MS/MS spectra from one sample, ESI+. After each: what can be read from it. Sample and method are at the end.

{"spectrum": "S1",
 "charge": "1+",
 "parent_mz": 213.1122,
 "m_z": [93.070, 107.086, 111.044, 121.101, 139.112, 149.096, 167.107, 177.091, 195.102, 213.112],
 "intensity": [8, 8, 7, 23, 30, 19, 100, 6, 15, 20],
 "annotation": ["C7H9+", "C8H11+", "C6H7O2+", "C9H13+ loss of C2H4O4", "C9H15O+ loss of C2H2O3", "C10H13O+ loss of CH2O2 + H2O", "C10H15O2+ loss of CH2O2", "C11H13O2+ loss of 2 H2O", "C11H15O3+ loss of H2O", "precursor"]}
Annotation: The ion is C11H17O4+. (p = 1.00). RT 16.9 min.

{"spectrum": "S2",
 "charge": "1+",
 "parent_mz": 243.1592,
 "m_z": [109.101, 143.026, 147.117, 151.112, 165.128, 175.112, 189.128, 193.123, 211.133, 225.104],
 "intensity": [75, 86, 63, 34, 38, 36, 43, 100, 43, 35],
 "annotation": ["C8H13+", "", "C11H15+ loss of C2H8O4", "C10H15O+ loss of C3H8O3", "C11H17O+ loss of C2H6O3", "C12H15O+ loss of CH8O3", "C13H17O+ loss of 3 H2O", "C12H17O2+ loss of CH6O2", "C12H19O3+ loss of CH4O", ""]}
Annotation: Likely formula C13H22O4 ([M+H]+, ion C13H23O4+). (p = 0.92). RT 16.9 min.

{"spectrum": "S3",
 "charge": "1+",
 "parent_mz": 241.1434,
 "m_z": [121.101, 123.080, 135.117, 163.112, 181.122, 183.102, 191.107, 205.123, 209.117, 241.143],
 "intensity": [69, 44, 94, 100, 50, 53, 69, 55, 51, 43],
 "annotation": ["C9H13+", "C8H11O+", "C10H15+", "C11H15O+ loss of C2H6O3", "C11H17O2+ loss of C2H4O2", "C10H15O3+ loss of C3H6O", "C12H15O2+ loss of CH6O2", "C13H17O2+ loss of 2 H2O", "C12H17O3+ loss of CH4O", "precursor"]}
Annotation: Likely formula C13H20O4 ([M+H]+, ion C13H21O4+). (p = 0.88). RT 16.9 min.

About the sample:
Source given for the study: environmental samples
Preparation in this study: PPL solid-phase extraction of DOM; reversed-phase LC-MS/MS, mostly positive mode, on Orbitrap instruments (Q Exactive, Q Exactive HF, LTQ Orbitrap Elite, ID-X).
Method: laboratory 24
Extract: PPL solid-phase extraction
Material: algae extract 5% in marine DOM
Project: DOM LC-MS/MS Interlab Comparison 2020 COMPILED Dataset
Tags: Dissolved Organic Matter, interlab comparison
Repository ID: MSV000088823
